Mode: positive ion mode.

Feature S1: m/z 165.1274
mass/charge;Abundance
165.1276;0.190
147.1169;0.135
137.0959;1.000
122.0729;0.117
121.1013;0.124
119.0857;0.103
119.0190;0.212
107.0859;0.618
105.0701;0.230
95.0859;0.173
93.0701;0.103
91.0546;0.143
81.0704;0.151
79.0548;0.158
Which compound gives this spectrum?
The ion is C11H17O+. CE 27.5.
Assigned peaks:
- 165.1276 precursor
- 147.1169 C11H15+ (H2O lost)
- 137.0959 C9H13O+ (C2H4 lost)
- 122.0729 C8H10O+•
- 121.1013 C9H13+ (C2H4O lost)
- 119.0857 C9H11+ (C2H6O lost)
- 107.0859 C8H11+ (C3H6O lost)
- 105.0701 C8H9+ (C3H8O lost)
- 95.0859 C7H11+ (C4H6O lost)
- 93.0701 C7H9+ (C4H8O lost)
- 91.0546 C7H7+ (C4H10O lost)
- 81.0704 C6H9+ (C5H8O lost)
- 79.0548 C6H7+ (C5H10O lost)

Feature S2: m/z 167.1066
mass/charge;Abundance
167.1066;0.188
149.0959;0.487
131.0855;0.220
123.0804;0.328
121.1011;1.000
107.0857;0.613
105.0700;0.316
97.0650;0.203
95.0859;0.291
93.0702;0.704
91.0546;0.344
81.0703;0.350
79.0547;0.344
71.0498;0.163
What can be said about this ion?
The ion is C10H15O2+. CE 27.5.
Assigned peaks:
- 167.1066 precursor
- 149.0959 C10H13O+ (H2O lost)
- 131.0855 C10H11+ (2 H2O lost)
- 123.0804 C8H11O+ (C2H4O lost)
- 121.1011 C9H13+ (CH2O2 lost)
- 107.0857 C8H11+ (C2H4O2 lost)
- 105.0700 C8H9+ (C2H6O2 lost)
- 97.0650 C6H9O+ (C4H6O lost)
- 95.0859 C7H11+ (C3H4O2 lost)
- 93.0702 C7H9+ (C3H6O2 lost)
- 91.0546 C7H7+ (C3H8O2 lost)
- 81.0703 C6H9+ (C4H6O2 lost)
- 79.0547 C6H7+ (C4H8O2 lost)
- 71.0498 C4H7O+ (C6H8O lost)

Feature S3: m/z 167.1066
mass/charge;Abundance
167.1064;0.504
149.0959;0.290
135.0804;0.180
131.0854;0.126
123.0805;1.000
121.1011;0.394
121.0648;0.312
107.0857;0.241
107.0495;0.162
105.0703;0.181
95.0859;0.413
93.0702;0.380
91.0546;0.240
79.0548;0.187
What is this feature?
The ion is C10H15O2+. CE 27.5.
Assigned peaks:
- 167.1064 precursor
- 149.0959 C10H13O+ (H2O lost)
- 135.0804 C9H11O+ (CH4O lost)
- 131.0854 C10H11+ (2 H2O lost)
- 123.0805 C8H11O+ (C2H4O lost)
- 121.1011 C9H13+ (CH2O2 lost)
- 121.0648 C8H9O+ (C2H6O lost)
- 107.0857 C8H11+ (C2H4O2 lost)
- 107.0495 C7H7O+ (C3H8O lost)
- 105.0703 C8H9+ (C2H6O2 lost)
- 95.0859 C7H11+ (C3H4O2 lost)
- 93.0702 C7H9+ (C3H6O2 lost)
- 91.0546 C7H7+ (C3H8O2 lost)
- 79.0548 C6H7+ (C4H8O2 lost)

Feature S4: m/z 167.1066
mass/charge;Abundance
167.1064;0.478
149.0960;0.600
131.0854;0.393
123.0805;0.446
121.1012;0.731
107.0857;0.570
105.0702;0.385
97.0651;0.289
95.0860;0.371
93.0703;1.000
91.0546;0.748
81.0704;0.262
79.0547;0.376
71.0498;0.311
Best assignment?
The ion is C10H15O2+. CE 27.5.
Assigned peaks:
- 167.1064 precursor
- 149.0960 C10H13O+ (H2O lost)
- 131.0854 C10H11+ (2 H2O lost)
- 123.0805 C8H11O+ (C2H4O lost)
- 121.1012 C9H13+ (CH2O2 lost)
- 107.0857 C8H11+ (C2H4O2 lost)
- 105.0702 C8H9+ (C2H6O2 lost)
- 97.0651 C6H9O+ (C4H6O lost)
- 95.0860 C7H11+ (C3H4O2 lost)
- 93.0703 C7H9+ (C3H6O2 lost)
- 91.0546 C7H7+ (C3H8O2 lost)
- 81.0704 C6H9+ (C4H6O2 lost)
- 79.0547 C6H7+ (C4H8O2 lost)
- 71.0498 C4H7O+ (C6H8O lost)

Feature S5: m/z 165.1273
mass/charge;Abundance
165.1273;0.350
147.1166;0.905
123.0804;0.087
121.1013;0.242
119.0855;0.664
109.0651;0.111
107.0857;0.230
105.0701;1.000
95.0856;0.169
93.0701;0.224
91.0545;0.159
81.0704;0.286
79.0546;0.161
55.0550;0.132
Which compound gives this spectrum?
Likely formula C11H16O ([M+H]+, ion C11H17O+). Class: Organooxygen compounds. CE 27.5.
Assigned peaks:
- 165.1273 precursor
- 147.1166 C11H15+ (H2O lost)
- 123.0804 C8H11O+ (C3H6 lost)
- 121.1013 C9H13+ (C2H4O lost)
- 119.0855 C9H11+ (C2H6O lost)
- 109.0651 C7H9O+ (C4H8 lost)
- 107.0857 C8H11+ (C3H6O lost)
- 105.0701 C8H9+ (C3H8O lost)
- 95.0856 C7H11+ (C4H6O lost)
- 93.0701 C7H9+ (C4H8O lost)
- 91.0545 C7H7+ (C4H10O lost)
- 81.0704 C6H9+ (C5H8O lost)
- 79.0546 C6H7+ (C5H10O lost)
- 55.0550 C4H7+
Ranked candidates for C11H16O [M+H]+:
- bicyclo[5.3.1]undec-7-en-2-one, O=C1CCCCC2=CCCC1C2: 0.10
- not listed: 0.90

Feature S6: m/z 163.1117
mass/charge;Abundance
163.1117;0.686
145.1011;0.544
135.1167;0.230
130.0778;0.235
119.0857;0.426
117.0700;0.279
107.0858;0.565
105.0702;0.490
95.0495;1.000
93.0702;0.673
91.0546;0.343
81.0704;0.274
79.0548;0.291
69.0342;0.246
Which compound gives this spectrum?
The ion is C11H15O+. CE 27.5.
Assigned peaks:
- 163.1117 precursor
- 145.1011 C11H13+ (H2O lost)
- 135.1167 C10H15+ (CO lost)
- 130.0778 C10H10+•
- 119.0857 C9H11+ (C2H4O lost)
- 117.0700 C9H9+ (C2H6O lost)
- 107.0858 C8H11+ (C3H4O lost)
- 105.0702 C8H9+ (C3H6O lost)
- 95.0495 C6H7O+ (C5H8 lost)
- 93.0702 C7H9+ (C4H6O lost)
- 91.0546 C7H7+ (C4H8O lost)
- 81.0704 C6H9+ (C5H6O lost)
- 79.0548 C6H7+ (C5H8O lost)
- 69.0342 C4H5O+ (C7H10 lost)

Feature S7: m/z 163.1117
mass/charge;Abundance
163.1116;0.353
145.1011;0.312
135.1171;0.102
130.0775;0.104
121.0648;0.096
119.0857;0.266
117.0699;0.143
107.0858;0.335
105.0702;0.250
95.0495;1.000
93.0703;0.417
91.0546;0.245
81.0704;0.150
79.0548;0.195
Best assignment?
The ion is C11H15O+. CE 27.5.
Assigned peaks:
- 163.1116 precursor
- 145.1011 C11H13+ (H2O lost)
- 135.1171 C10H15+ (CO lost)
- 130.0775 C10H10+•
- 121.0648 C8H9O+ (C3H6 lost)
- 119.0857 C9H11+ (C2H4O lost)
- 117.0699 C9H9+ (C2H6O lost)
- 107.0858 C8H11+ (C3H4O lost)
- 105.0702 C8H9+ (C3H6O lost)
- 95.0495 C6H7O+ (C5H8 lost)
- 93.0703 C7H9+ (C4H6O lost)
- 91.0546 C7H7+ (C4H8O lost)
- 81.0704 C6H9+ (C5H6O lost)
- 79.0548 C6H7+ (C5H8O lost)

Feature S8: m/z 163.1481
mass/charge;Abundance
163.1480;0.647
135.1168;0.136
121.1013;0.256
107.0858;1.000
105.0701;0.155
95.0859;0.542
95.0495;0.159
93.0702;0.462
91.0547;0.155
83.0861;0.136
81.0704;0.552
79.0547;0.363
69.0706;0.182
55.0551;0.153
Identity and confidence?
The ion is C12H19+. CE 27.5.
Assigned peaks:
- 163.1480 precursor
- 135.1168 C10H15+ (C2H4 lost)
- 121.1013 C9H13+ (C3H6 lost)
- 107.0858 C8H11+ (C4H8 lost)
- 105.0701 C8H9+ (C4H10 lost)
- 95.0859 C7H11+ (C5H8 lost)
- 93.0702 C7H9+ (C5H10 lost)
- 91.0547 C7H7+ (C5H12 lost)
- 83.0861 C6H11+ (C6H8 lost)
- 81.0704 C6H9+ (C6H10 lost)
- 79.0547 C6H7+ (C6H12 lost)
- 69.0706 C5H9+ (C7H10 lost)
- 55.0551 C4H7+

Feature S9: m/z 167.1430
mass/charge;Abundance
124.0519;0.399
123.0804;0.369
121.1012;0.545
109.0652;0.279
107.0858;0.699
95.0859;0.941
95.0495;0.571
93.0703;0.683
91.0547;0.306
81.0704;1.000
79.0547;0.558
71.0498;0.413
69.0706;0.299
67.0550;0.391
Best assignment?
The ion is C11H19O+. CE 27.5.
Assigned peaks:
- 123.0804 C8H11O+ (C3H8 lost)
- 121.1012 C9H13+ (C2H6O lost)
- 109.0652 C7H9O+ (C4H10 lost)
- 107.0858 C8H11+ (C3H8O lost)
- 95.0859 C7H11+ (C4H8O lost)
- 95.0495 C6H7O+ (C5H12 lost)
- 93.0703 C7H9+ (C4H10O lost)
- 91.0547 C7H7+ (C4H12O lost)
- 81.0704 C6H9+ (C5H10O lost)
- 79.0547 C6H7+ (C5H12O lost)
- 71.0498 C4H7O+ (C7H12 lost)
- 69.0706 C5H9+ (C6H10O lost)
- 67.0550 C5H7+

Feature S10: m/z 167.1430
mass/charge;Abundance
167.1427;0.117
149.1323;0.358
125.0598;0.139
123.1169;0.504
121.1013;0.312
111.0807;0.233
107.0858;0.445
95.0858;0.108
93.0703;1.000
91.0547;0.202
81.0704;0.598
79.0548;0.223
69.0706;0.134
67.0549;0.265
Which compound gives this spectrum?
The ion is C11H19O+. CE 27.5.
Assigned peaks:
- 167.1427 precursor
- 149.1323 C11H17+ (H2O lost)
- 123.1169 C9H15+ (C2H4O lost)
- 121.1013 C9H13+ (C2H6O lost)
- 111.0807 C7H11O+ (C4H8 lost)
- 107.0858 C8H11+ (C3H8O lost)
- 95.0858 C7H11+ (C4H8O lost)
- 93.0703 C7H9+ (C4H10O lost)
- 91.0547 C7H7+ (C4H12O lost)
- 81.0704 C6H9+ (C5H10O lost)
- 79.0548 C6H7+ (C5H12O lost)
- 69.0706 C5H9+ (C6H10O lost)
- 67.0549 C5H7+

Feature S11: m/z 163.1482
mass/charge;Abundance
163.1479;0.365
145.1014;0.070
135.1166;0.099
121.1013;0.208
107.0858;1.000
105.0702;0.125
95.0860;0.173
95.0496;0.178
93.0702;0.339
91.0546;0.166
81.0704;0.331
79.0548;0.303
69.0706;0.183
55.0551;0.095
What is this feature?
The ion is C12H19+. CE 27.5.
Assigned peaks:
- 163.1479 precursor
- 135.1166 C10H15+ (C2H4 lost)
- 121.1013 C9H13+ (C3H6 lost)
- 107.0858 C8H11+ (C4H8 lost)
- 105.0702 C8H9+ (C4H10 lost)
- 95.0860 C7H11+ (C5H8 lost)
- 93.0702 C7H9+ (C5H10 lost)
- 91.0546 C7H7+ (C5H12 lost)
- 81.0704 C6H9+ (C6H10 lost)
- 79.0548 C6H7+ (C6H12 lost)
- 69.0706 C5H9+ (C7H10 lost)
- 55.0551 C4H7+

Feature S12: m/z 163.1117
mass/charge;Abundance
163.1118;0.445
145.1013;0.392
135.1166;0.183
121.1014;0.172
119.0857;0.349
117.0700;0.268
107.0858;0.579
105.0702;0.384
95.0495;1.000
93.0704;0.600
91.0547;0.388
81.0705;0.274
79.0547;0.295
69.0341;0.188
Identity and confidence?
The ion is C11H15O+. CE 27.5.
Assigned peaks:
- 163.1118 precursor
- 145.1013 C11H13+ (H2O lost)
- 135.1166 C10H15+ (CO lost)
- 121.1014 C9H13+ (C2H2O lost)
- 119.0857 C9H11+ (C2H4O lost)
- 117.0700 C9H9+ (C2H6O lost)
- 107.0858 C8H11+ (C3H4O lost)
- 105.0702 C8H9+ (C3H6O lost)
- 95.0495 C6H7O+ (C5H8 lost)
- 93.0704 C7H9+ (C4H6O lost)
- 91.0547 C7H7+ (C4H8O lost)
- 81.0705 C6H9+ (C5H6O lost)
- 79.0547 C6H7+ (C5H8O lost)
- 69.0341 C4H5O+ (C7H10 lost)

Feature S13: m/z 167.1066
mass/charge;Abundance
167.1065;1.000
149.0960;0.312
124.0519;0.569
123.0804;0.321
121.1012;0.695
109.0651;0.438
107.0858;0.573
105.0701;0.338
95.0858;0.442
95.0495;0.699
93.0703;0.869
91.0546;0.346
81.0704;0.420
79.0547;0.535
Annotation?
The ion is C10H15O2+. CE 27.5.
Assigned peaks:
- 167.1065 precursor
- 149.0960 C10H13O+ (H2O lost)
- 124.0519 C7H8O2+•
- 123.0804 C8H11O+ (C2H4O lost)
- 121.1012 C9H13+ (CH2O2 lost)
- 109.0651 C7H9O+ (C3H6O lost)
- 107.0858 C8H11+ (C2H4O2 lost)
- 105.0701 C8H9+ (C2H6O2 lost)
- 95.0858 C7H11+ (C3H4O2 lost)
- 95.0495 C6H7O+ (C4H8O lost)
- 93.0703 C7H9+ (C3H6O2 lost)
- 91.0546 C7H7+ (C3H8O2 lost)
- 81.0704 C6H9+ (C4H6O2 lost)
- 79.0547 C6H7+ (C4H8O2 lost)

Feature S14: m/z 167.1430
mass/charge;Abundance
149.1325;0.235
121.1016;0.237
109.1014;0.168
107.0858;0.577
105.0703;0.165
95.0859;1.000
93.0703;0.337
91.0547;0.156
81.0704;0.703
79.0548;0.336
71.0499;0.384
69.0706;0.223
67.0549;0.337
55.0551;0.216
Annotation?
The ion is C11H19O+. CE 27.5.
Assigned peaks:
- 149.1325 C11H17+ (H2O lost)
- 121.1016 C9H13+ (C2H6O lost)
- 109.1014 C8H13+ (C3H6O lost)
- 107.0858 C8H11+ (C3H8O lost)
- 105.0703 C8H9+ (C3H10O lost)
- 95.0859 C7H11+ (C4H8O lost)
- 93.0703 C7H9+ (C4H10O lost)
- 91.0547 C7H7+ (C4H12O lost)
- 81.0704 C6H9+ (C5H10O lost)
- 79.0548 C6H7+ (C5H12O lost)
- 71.0499 C4H7O+ (C7H12 lost)
- 69.0706 C5H9+ (C6H10O lost)
- 67.0549 C5H7+
- 55.0551 C4H7+

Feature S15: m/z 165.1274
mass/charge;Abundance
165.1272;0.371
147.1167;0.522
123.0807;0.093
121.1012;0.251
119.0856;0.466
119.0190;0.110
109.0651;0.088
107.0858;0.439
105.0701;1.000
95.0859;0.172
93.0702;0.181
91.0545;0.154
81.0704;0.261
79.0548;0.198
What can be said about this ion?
The ion is C11H17O+. Class: Organooxygen compounds. CE 27.5.
Assigned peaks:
- 165.1272 precursor
- 147.1167 C11H15+ (H2O lost)
- 123.0807 C8H11O+ (C3H6 lost)
- 121.1012 C9H13+ (C2H4O lost)
- 119.0856 C9H11+ (C2H6O lost)
- 109.0651 C7H9O+ (C4H8 lost)
- 107.0858 C8H11+ (C3H6O lost)
- 105.0701 C8H9+ (C3H8O lost)
- 95.0859 C7H11+ (C4H6O lost)
- 93.0702 C7H9+ (C4H8O lost)
- 91.0545 C7H7+ (C4H10O lost)
- 81.0704 C6H9+ (C5H8O lost)
- 79.0548 C6H7+ (C5H10O lost)

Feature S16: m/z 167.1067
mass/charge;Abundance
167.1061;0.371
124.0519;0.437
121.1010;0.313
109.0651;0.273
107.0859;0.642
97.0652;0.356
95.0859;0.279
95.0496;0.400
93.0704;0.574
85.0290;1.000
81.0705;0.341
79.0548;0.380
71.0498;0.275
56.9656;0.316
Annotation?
Likely formula C10H14O2 ([M+H]+, ion C10H15O2+). CE 27.5.
Assigned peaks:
- 167.1061 precursor
- 124.0519 C7H8O2+•
- 121.1010 C9H13+ (CH2O2 lost)
- 109.0651 C7H9O+ (C3H6O lost)
- 107.0859 C8H11+ (C2H4O2 lost)
- 97.0652 C6H9O+ (C4H6O lost)
- 95.0859 C7H11+ (C3H4O2 lost)
- 95.0496 C6H7O+ (C4H8O lost)
- 93.0704 C7H9+ (C3H6O2 lost)
- 85.0290 C4H5O2+ (C6H10 lost)
- 81.0705 C6H9+ (C4H6O2 lost)
- 79.0548 C6H7+ (C4H8O2 lost)
- 71.0498 C4H7O+ (C6H8O lost)
Ranked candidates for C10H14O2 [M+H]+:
- Nepetalactone, CC1=COC(=O)C2C(C)CCC12: 0.16
- Mintlactone, CC1=C2CCC(C)CC2OC1=O: 0.04
- 6-Pentyl-2H-pyran-2-one, CCCCCc1cccc(=O)o1: 0.03
- not listed: 0.77

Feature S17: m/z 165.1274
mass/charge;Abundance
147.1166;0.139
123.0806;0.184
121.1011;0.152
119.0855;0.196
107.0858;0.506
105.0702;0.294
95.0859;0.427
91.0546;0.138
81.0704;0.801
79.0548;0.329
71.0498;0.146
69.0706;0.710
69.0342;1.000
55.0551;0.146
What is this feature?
The ion is C11H17O+. CE 27.5.
Assigned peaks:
- 147.1166 C11H15+ (H2O lost)
- 123.0806 C8H11O+ (C3H6 lost)
- 121.1011 C9H13+ (C2H4O lost)
- 119.0855 C9H11+ (C2H6O lost)
- 107.0858 C8H11+ (C3H6O lost)
- 105.0702 C8H9+ (C3H8O lost)
- 95.0859 C7H11+ (C4H6O lost)
- 91.0546 C7H7+ (C4H10O lost)
- 81.0704 C6H9+ (C5H8O lost)
- 79.0548 C6H7+ (C5H10O lost)
- 71.0498 C4H7O+ (C7H10 lost)
- 69.0706 C5H9+ (C6H8O lost)
- 69.0342 C4H5O+ (C7H12 lost)
- 55.0551 C4H7+

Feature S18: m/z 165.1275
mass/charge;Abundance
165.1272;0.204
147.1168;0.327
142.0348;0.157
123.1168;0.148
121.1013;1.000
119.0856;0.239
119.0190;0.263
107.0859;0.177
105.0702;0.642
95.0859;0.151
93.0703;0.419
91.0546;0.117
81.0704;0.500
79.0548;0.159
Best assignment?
The ion is C11H17O+. Class: Organooxygen compounds. CE 27.5.
Assigned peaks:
- 165.1272 precursor
- 147.1168 C11H15+ (H2O lost)
- 123.1168 C9H15+ (C2H2O lost)
- 121.1013 C9H13+ (C2H4O lost)
- 119.0856 C9H11+ (C2H6O lost)
- 107.0859 C8H11+ (C3H6O lost)
- 105.0702 C8H9+ (C3H8O lost)
- 95.0859 C7H11+ (C4H6O lost)
- 93.0703 C7H9+ (C4H8O lost)
- 91.0546 C7H7+ (C4H10O lost)
- 81.0704 C6H9+ (C5H8O lost)
- 79.0548 C6H7+ (C5H10O lost)

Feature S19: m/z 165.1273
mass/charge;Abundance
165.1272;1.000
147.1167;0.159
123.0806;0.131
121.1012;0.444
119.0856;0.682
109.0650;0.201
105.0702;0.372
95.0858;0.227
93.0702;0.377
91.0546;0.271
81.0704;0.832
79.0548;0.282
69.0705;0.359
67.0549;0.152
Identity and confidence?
Likely formula C11H16O ([M+H]+, ion C11H17O+). Class: Organooxygen compounds. CE 27.5.
Assigned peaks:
- 165.1272 precursor
- 147.1167 C11H15+ (H2O lost)
- 123.0806 C8H11O+ (C3H6 lost)
- 121.1012 C9H13+ (C2H4O lost)
- 119.0856 C9H11+ (C2H6O lost)
- 109.0650 C7H9O+ (C4H8 lost)
- 105.0702 C8H9+ (C3H8O lost)
- 95.0858 C7H11+ (C4H6O lost)
- 93.0702 C7H9+ (C4H8O lost)
- 91.0546 C7H7+ (C4H10O lost)
- 81.0704 C6H9+ (C5H8O lost)
- 79.0548 C6H7+ (C5H10O lost)
- 69.0705 C5H9+ (C6H8O lost)
- 67.0549 C5H7+ (C6H10O lost)
Ranked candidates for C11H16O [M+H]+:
- bicyclo[5.3.1]undec-7-en-2-one, O=C1CCCCC2=CCCC1C2: 0.10
- not listed: 0.90

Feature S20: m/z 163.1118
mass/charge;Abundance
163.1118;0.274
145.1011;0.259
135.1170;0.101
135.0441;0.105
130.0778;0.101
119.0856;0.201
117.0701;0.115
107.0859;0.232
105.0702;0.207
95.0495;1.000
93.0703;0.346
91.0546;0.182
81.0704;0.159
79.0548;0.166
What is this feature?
The ion is C11H15O+. CE 27.5.
Assigned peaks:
- 163.1118 precursor
- 145.1011 C11H13+ (H2O lost)
- 135.1170 C10H15+ (CO lost)
- 130.0778 C10H10+•
- 119.0856 C9H11+ (C2H4O lost)
- 117.0701 C9H9+ (C2H6O lost)
- 107.0859 C8H11+ (C3H4O lost)
- 105.0702 C8H9+ (C3H6O lost)
- 95.0495 C6H7O+ (C5H8 lost)
- 93.0703 C7H9+ (C4H6O lost)
- 91.0546 C7H7+ (C4H8O lost)
- 81.0704 C6H9+ (C5H6O lost)
- 79.0548 C6H7+ (C5H8O lost)

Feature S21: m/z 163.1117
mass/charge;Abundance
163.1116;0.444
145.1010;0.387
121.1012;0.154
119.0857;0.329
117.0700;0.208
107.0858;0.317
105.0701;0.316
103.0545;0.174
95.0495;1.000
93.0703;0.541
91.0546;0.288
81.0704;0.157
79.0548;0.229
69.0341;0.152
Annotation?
The ion is C11H15O+. CE 27.5.
Assigned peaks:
- 163.1116 precursor
- 145.1010 C11H13+ (H2O lost)
- 121.1012 C9H13+ (C2H2O lost)
- 119.0857 C9H11+ (C2H4O lost)
- 117.0700 C9H9+ (C2H6O lost)
- 107.0858 C8H11+ (C3H4O lost)
- 105.0701 C8H9+ (C3H6O lost)
- 103.0545 C8H7+ (C3H8O lost)
- 95.0495 C6H7O+ (C5H8 lost)
- 93.0703 C7H9+ (C4H6O lost)
- 91.0546 C7H7+ (C4H8O lost)
- 81.0704 C6H9+ (C5H6O lost)
- 79.0548 C6H7+ (C5H8O lost)
- 69.0341 C4H5O+ (C7H10 lost)

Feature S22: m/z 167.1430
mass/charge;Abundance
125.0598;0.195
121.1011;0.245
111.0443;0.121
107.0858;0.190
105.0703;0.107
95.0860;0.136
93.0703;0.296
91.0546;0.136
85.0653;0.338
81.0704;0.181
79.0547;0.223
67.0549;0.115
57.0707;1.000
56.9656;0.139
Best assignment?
Likely formula C11H18O ([M+H]+, ion C11H19O+). CE 27.5.
Assigned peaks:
- 121.1011 C9H13+ (C2H6O lost)
- 107.0858 C8H11+ (C3H8O lost)
- 105.0703 C8H9+ (C3H10O lost)
- 95.0860 C7H11+ (C4H8O lost)
- 93.0703 C7H9+ (C4H10O lost)
- 91.0546 C7H7+ (C4H12O lost)
- 85.0653 C5H9O+ (C6H10 lost)
- 81.0704 C6H9+ (C5H10O lost)
- 79.0547 C6H7+ (C5H12O lost)
- 67.0549 C5H7+
- 57.0707 C4H9+

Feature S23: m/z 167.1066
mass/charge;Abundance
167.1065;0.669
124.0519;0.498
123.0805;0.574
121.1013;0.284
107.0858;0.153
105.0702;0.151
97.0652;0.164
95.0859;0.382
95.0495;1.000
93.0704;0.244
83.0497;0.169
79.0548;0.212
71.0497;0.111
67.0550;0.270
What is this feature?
The ion is C10H15O2+. CE 27.5.
Assigned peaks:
- 167.1065 precursor
- 124.0519 C7H8O2+•
- 123.0805 C8H11O+ (C2H4O lost)
- 121.1013 C9H13+ (CH2O2 lost)
- 107.0858 C8H11+ (C2H4O2 lost)
- 105.0702 C8H9+ (C2H6O2 lost)
- 97.0652 C6H9O+ (C4H6O lost)
- 95.0859 C7H11+ (C3H4O2 lost)
- 95.0495 C6H7O+ (C4H8O lost)
- 93.0704 C7H9+ (C3H6O2 lost)
- 83.0497 C5H7O+ (C5H8O lost)
- 79.0548 C6H7+ (C4H8O2 lost)
- 71.0497 C4H7O+ (C6H8O lost)
- 67.0550 C5H7+

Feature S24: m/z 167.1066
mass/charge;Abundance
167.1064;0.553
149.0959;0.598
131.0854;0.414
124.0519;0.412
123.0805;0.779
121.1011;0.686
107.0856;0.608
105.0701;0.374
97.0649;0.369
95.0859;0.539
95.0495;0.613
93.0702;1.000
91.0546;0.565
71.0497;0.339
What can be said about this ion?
The ion is C10H15O2+. CE 27.5.
Assigned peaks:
- 167.1064 precursor
- 149.0959 C10H13O+ (H2O lost)
- 131.0854 C10H11+ (2 H2O lost)
- 124.0519 C7H8O2+•
- 123.0805 C8H11O+ (C2H4O lost)
- 121.1011 C9H13+ (CH2O2 lost)
- 107.0856 C8H11+ (C2H4O2 lost)
- 105.0701 C8H9+ (C2H6O2 lost)
- 97.0649 C6H9O+ (C4H6O lost)
- 95.0859 C7H11+ (C3H4O2 lost)
- 95.0495 C6H7O+ (C4H8O lost)
- 93.0702 C7H9+ (C3H6O2 lost)
- 91.0546 C7H7+ (C3H8O2 lost)
- 71.0497 C4H7O+ (C6H8O lost)

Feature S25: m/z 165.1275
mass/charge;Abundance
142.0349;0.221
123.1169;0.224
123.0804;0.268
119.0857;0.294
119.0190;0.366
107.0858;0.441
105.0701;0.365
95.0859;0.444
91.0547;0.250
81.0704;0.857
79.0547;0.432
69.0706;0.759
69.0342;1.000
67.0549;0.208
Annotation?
The ion is C11H17O+. CE 27.5.
Assigned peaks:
- 123.1169 C9H15+ (C2H2O lost)
- 123.0804 C8H11O+ (C3H6 lost)
- 119.0857 C9H11+ (C2H6O lost)
- 107.0858 C8H11+ (C3H6O lost)
- 105.0701 C8H9+ (C3H8O lost)
- 95.0859 C7H11+ (C4H6O lost)
- 91.0547 C7H7+ (C4H10O lost)
- 81.0704 C6H9+ (C5H8O lost)
- 79.0547 C6H7+ (C5H10O lost)
- 69.0706 C5H9+ (C6H8O lost)
- 69.0342 C4H5O+ (C7H12 lost)
- 67.0549 C5H7+ (C6H10O lost)

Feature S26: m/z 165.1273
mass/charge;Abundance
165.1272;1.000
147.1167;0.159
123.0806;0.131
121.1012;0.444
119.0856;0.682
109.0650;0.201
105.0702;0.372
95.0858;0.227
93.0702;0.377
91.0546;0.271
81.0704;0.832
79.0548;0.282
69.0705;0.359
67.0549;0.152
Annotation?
Likely formula C11H16O ([M+H]+, ion C11H17O+). Class: Organooxygen compounds. CE 27.5.
Assigned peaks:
- 165.1272 precursor
- 147.1167 C11H15+ (H2O lost)
- 123.0806 C8H11O+ (C3H6 lost)
- 121.1012 C9H13+ (C2H4O lost)
- 119.0856 C9H11+ (C2H6O lost)
- 109.0650 C7H9O+ (C4H8 lost)
- 105.0702 C8H9+ (C3H8O lost)
- 95.0858 C7H11+ (C4H6O lost)
- 93.0702 C7H9+ (C4H8O lost)
- 91.0546 C7H7+ (C4H10O lost)
- 81.0704 C6H9+ (C5H8O lost)
- 79.0548 C6H7+ (C5H10O lost)
- 69.0705 C5H9+ (C6H8O lost)
- 67.0549 C5H7+ (C6H10O lost)
Ranked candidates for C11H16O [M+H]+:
- bicyclo[5.3.1]undec-7-en-2-one, O=C1CCCCC2=CCCC1C2: 0.10
- not listed: 0.90

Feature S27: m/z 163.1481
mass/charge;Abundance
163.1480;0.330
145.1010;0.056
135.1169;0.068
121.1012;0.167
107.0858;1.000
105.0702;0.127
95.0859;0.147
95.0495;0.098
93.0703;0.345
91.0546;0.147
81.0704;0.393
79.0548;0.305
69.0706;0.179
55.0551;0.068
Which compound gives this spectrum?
The ion is C12H19+. CE 27.5.
Assigned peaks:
- 163.1480 precursor
- 135.1169 C10H15+ (C2H4 lost)
- 121.1012 C9H13+ (C3H6 lost)
- 107.0858 C8H11+ (C4H8 lost)
- 105.0702 C8H9+ (C4H10 lost)
- 95.0859 C7H11+ (C5H8 lost)
- 93.0703 C7H9+ (C5H10 lost)
- 91.0546 C7H7+ (C5H12 lost)
- 81.0704 C6H9+ (C6H10 lost)
- 79.0548 C6H7+ (C6H12 lost)
- 69.0706 C5H9+ (C7H10 lost)
- 55.0551 C4H7+

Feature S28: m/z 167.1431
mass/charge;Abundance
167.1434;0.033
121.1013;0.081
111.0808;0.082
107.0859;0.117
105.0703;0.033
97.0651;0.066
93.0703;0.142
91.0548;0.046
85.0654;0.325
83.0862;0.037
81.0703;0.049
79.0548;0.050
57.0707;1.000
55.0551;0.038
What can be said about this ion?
Likely formula C11H18O ([M+H]+, ion C11H19O+). CE 27.5.
Assigned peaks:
- 167.1434 precursor
- 121.1013 C9H13+ (C2H6O lost)
- 111.0808 C7H11O+ (C4H8 lost)
- 107.0859 C8H11+ (C3H8O lost)
- 97.0651 C6H9O+ (C5H10 lost)
- 93.0703 C7H9+ (C4H10O lost)
- 91.0548 C7H7+ (C4H12O lost)
- 85.0654 C5H9O+ (C6H10 lost)
- 81.0703 C6H9+ (C5H10O lost)
- 79.0548 C6H7+ (C5H12O lost)
- 57.0707 C4H9+

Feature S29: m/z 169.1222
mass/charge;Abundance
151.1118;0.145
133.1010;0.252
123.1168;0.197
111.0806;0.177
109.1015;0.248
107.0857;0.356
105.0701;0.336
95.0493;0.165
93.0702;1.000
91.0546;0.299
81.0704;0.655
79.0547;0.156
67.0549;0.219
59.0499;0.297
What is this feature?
The ion is C10H17O2+. CE 27.5.
Assigned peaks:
- 151.1118 C10H15O+ (H2O lost)
- 133.1010 C10H13+ (2 H2O lost)
- 123.1168 C9H15+ (CH2O2 lost)
- 111.0806 C7H11O+ (C3H6O lost)
- 109.1015 C8H13+ (C2H4O2 lost)
- 107.0857 C8H11+ (C2H6O2 lost)
- 105.0701 C8H9+ (C2H8O2 lost)
- 95.0493 C6H7O+ (C4H10O lost)
- 93.0702 C7H9+ (C3H8O2 lost)
- 91.0546 C7H7+ (C3H10O2 lost)
- 81.0704 C6H9+ (C4H8O2 lost)
- 79.0547 C6H7+ (C4H10O2 lost)
- 67.0549 C5H7+
- 59.0499 C3H7O+

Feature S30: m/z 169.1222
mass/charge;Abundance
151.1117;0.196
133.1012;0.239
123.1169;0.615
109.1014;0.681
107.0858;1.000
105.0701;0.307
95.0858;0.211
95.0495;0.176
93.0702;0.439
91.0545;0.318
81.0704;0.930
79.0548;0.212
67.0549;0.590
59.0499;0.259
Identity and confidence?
The ion is C10H17O2+. CE 27.5.
Assigned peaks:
- 151.1117 C10H15O+ (H2O lost)
- 133.1012 C10H13+ (2 H2O lost)
- 123.1169 C9H15+ (CH2O2 lost)
- 109.1014 C8H13+ (C2H4O2 lost)
- 107.0858 C8H11+ (C2H6O2 lost)
- 105.0701 C8H9+ (C2H8O2 lost)
- 95.0858 C7H11+ (C3H6O2 lost)
- 95.0495 C6H7O+ (C4H10O lost)
- 93.0702 C7H9+ (C3H8O2 lost)
- 91.0545 C7H7+ (C3H10O2 lost)
- 81.0704 C6H9+ (C4H8O2 lost)
- 79.0548 C6H7+ (C4H10O2 lost)
- 67.0549 C5H7+
- 59.0499 C3H7O+

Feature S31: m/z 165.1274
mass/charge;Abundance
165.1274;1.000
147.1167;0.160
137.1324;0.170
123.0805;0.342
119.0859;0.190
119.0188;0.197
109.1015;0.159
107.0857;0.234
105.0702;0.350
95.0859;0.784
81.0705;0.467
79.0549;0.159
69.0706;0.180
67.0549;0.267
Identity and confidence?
The ion is C11H17O+. CE 27.5.
Assigned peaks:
- 165.1274 precursor
- 147.1167 C11H15+ (H2O lost)
- 137.1324 C10H17+ (CO lost)
- 123.0805 C8H11O+ (C3H6 lost)
- 119.0859 C9H11+ (C2H6O lost)
- 109.1015 C8H13+ (C3H4O lost)
- 107.0857 C8H11+ (C3H6O lost)
- 105.0702 C8H9+ (C3H8O lost)
- 95.0859 C7H11+ (C4H6O lost)
- 81.0705 C6H9+ (C5H8O lost)
- 79.0549 C6H7+ (C5H10O lost)
- 69.0706 C5H9+ (C6H8O lost)
- 67.0549 C5H7+ (C6H10O lost)

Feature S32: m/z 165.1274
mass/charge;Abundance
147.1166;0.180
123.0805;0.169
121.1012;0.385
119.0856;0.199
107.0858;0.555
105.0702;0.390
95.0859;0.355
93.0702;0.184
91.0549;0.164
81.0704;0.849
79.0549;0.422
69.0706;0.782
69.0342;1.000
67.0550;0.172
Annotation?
The ion is C11H17O+. CE 27.5.
Assigned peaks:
- 147.1166 C11H15+ (H2O lost)
- 123.0805 C8H11O+ (C3H6 lost)
- 121.1012 C9H13+ (C2H4O lost)
- 119.0856 C9H11+ (C2H6O lost)
- 107.0858 C8H11+ (C3H6O lost)
- 105.0702 C8H9+ (C3H8O lost)
- 95.0859 C7H11+ (C4H6O lost)
- 93.0702 C7H9+ (C4H8O lost)
- 91.0549 C7H7+ (C4H10O lost)
- 81.0704 C6H9+ (C5H8O lost)
- 79.0549 C6H7+ (C5H10O lost)
- 69.0706 C5H9+ (C6H8O lost)
- 69.0342 C4H5O+ (C7H12 lost)
- 67.0550 C5H7+ (C6H10O lost)

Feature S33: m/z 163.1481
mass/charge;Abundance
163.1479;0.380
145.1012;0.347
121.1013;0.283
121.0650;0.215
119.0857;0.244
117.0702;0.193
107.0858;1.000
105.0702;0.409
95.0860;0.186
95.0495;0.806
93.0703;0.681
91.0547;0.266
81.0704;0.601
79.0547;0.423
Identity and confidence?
The ion is C12H19+. CE 27.5.
Assigned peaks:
- 163.1479 precursor
- 121.1013 C9H13+ (C3H6 lost)
- 119.0857 C9H11+ (C3H8 lost)
- 107.0858 C8H11+ (C4H8 lost)
- 105.0702 C8H9+ (C4H10 lost)
- 95.0860 C7H11+ (C5H8 lost)
- 93.0703 C7H9+ (C5H10 lost)
- 91.0547 C7H7+ (C5H12 lost)
- 81.0704 C6H9+ (C6H10 lost)
- 79.0547 C6H7+ (C6H12 lost)

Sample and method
Species named by the depositors: Illicium henryi
Mass spectrometer: Q Exactive
Data set: Reference metabolome of Illicium henryi, several tissues, redundant spectra removed
